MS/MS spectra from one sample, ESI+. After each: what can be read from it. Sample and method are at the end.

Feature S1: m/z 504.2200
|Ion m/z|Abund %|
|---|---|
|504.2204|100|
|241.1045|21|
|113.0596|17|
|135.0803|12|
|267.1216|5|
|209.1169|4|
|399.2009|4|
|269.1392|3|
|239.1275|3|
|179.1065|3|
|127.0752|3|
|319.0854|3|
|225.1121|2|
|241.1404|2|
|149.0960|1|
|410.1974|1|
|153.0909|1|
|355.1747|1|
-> Composition C24H35NNaO9+; not identified further. This ion alone may not settle the call. Elutes at 4.4 min.
Peaks: 113.0596: C6H9O2+ | 127.0752: C7H11O2+ | 135.0803: C9H11O+ | 149.0960: C10H13O+ | 153.0909: C9H13O2+ | 179.1065: C11H15O2+ | 209.1169: C12H17O3+ | 225.1121: C12H17O4+ | 239.1275: C13H19O4+ | 241.1045: C10H18NaO5+ | 241.1404: C11H22NaO4+ | 267.1216: C14H19O5+ | 269.1392: C14H21O5+ | 355.1747: C18H27O7+ | 399.2009: C20H31O8+ | 410.1974: C24H28NO5+ (H7NaO4 lost) | 504.2204: C24H35NNaO9+ precursor

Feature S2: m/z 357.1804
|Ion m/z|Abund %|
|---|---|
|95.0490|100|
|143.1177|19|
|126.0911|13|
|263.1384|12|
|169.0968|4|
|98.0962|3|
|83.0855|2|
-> C20H25N2O4+; most likely C20H24N2O4 as [M+H]+. No structure assigned. Elutes at 4.5 min.
Peaks: 95.0490: C6H7O+ | 126.0911: C7H12NO+ | 143.1177: C7H15N2O+ | 263.1384: C14H19N2O3+ (C6H6O lost)
Possible structures for C20H24N2O4 [M+H]+ (probability): phenyl N-[6-(phenoxycarbonylamino)hexyl]carbamate, O=C(NCCCCCCNC(=O)Oc1ccccc1)Oc1ccccc1 (34%) | not listed (66%)

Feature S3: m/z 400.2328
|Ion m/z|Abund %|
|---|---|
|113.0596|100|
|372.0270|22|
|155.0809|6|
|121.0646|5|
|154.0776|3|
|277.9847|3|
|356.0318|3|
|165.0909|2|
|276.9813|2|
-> C20H34NO7+; most likely C20H30O7 as [M+NH4]+. No structure assigned. Class: Phenol ethers. Elutes at 4.4 min.
Peaks: 113.0596: C6H9O2+ | 121.0646: C8H9O+
Possible structures for C20H30O7 [M+NH4]+ (probability): C=C(C)C(=O)OCCOCCOCCOCCOCCOc1ccccc1 (47%) | not listed (53%)

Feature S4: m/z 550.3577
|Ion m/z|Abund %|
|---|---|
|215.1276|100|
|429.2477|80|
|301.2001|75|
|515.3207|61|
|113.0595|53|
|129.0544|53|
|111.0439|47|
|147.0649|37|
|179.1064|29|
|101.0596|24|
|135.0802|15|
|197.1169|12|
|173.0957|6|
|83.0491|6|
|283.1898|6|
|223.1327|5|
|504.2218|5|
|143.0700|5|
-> C27H52NO10+; most likely C27H48O10 as [M+NH4]+. No structure assigned. Elutes at 4.7 min.
Peaks: 83.0491: C5H7O+ | 101.0596: C5H9O2+ | 111.0439: C6H7O2+ | 113.0595: C6H9O2+ | 129.0544: C6H9O3+ | 135.0802: C9H11O+ | 143.0700: C7H11O3+ | 147.0649: C6H11O4+ | 173.0957: C12H13O+ | 179.1064: C11H15O2+ | 197.1169: C11H17O3+ | 215.1276: C11H19O4+ | 223.1327: C13H19O3+ | 283.1898: C16H27O4+ | 301.2001: C16H29O5+ | 515.3207: C27H47O9+ (H2O + NH3 lost)

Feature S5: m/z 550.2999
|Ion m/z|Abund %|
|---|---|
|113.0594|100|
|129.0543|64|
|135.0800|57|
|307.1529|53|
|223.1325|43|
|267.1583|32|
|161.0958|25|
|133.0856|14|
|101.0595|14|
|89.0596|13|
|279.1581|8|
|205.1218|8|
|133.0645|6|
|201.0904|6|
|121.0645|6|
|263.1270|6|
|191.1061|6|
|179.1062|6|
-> C29H44NO9+; most likely C29H40O9 as [M+NH4]+. No structure assigned. Class: Benzene and substituted derivatives. Elutes at 4.5 min.
Peaks: 89.0596: C4H9O2+ | 101.0595: C5H9O2+ | 113.0594: C6H9O2+ | 121.0645: C8H9O+ | 129.0543: C6H9O3+ | 133.0645: C9H9O+ | 133.0856: C6H13O3+ | 135.0800: C9H11O+ | 161.0958: C11H13O+ | 179.1062: C11H15O2+ | 191.1061: C12H15O2+ | 201.0904: C13H13O2+ | 205.1218: C13H17O2+ | 223.1325: C13H19O3+ | 263.1270: C15H19O4+ | 267.1583: C15H23O4+ | 279.1581: C16H23O4+ | 307.1529: C17H23O5+

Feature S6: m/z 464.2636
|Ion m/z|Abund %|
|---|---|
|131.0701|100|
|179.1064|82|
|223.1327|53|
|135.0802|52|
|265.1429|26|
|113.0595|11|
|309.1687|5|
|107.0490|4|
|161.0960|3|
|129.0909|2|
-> C25H38NO7+; most likely C25H34O7 as [M+NH4]+. No structure assigned. Class: Benzene and substituted derivatives. Elutes at 4.2 min.
Peaks: 113.0595: C6H9O2+ | 131.0701: C6H11O3+ | 135.0802: C9H11O+ | 179.1064: C11H15O2+ | 223.1327: C13H19O3+ | 265.1429: C15H21O4+ | 309.1687: C17H25O5+

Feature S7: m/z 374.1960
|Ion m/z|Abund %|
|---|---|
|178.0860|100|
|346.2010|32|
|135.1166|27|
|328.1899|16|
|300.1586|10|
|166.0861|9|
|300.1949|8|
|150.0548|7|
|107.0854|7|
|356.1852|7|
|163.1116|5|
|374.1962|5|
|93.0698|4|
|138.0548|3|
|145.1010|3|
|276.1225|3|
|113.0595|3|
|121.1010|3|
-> C21H28NO5+; most likely C21H27NO5 as [M+H]+. No structure assigned. Elutes at 4.4 min.
Peaks: 107.0854: C8H11+ | 135.1166: C10H15+ | 150.0548: C8H8NO2+ | 163.1116: C11H15O+ | 166.0861: C9H12NO2+ | 178.0860: C10H12NO2+ | 300.1586: C18H22NO3+ (C3H6O2 lost) | 300.1949: C19H26NO2+ (C2H2O3 lost) | 328.1899: C20H26NO3+ (CH2O2 lost) | 346.2010: C20H28NO4+ (CO lost) | 356.1852: C21H26NO4+ (H2O lost) | 374.1962: C21H28NO5+ precursor

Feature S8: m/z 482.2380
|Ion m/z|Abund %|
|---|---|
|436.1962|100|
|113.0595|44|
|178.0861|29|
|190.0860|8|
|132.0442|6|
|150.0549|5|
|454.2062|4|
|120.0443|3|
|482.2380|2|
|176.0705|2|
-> Composition C24H36NO9+; not identified further. Class: Benzene and substituted derivatives. Elutes at 4.3 min.
Peaks: 113.0595: C6H9O2+ | 132.0442: C8H6NO+ | 150.0549: C8H8NO2+ | 178.0861: C10H12NO2+ | 190.0860: C11H12NO2+ | 436.1962: C22H30NO8+ (C2H6O lost) | 454.2062: C22H32NO9+ (C2H4 lost) | 482.2380: C24H36NO9+ precursor

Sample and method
Organism or sample type: Homo sapiens
Instrument: Q Exactive
Material: tooth powder
Clinical group: no disease reported
Extract: methanol-water (1:1)
Method: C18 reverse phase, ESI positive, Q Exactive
Data set: phase2 1000 teeth
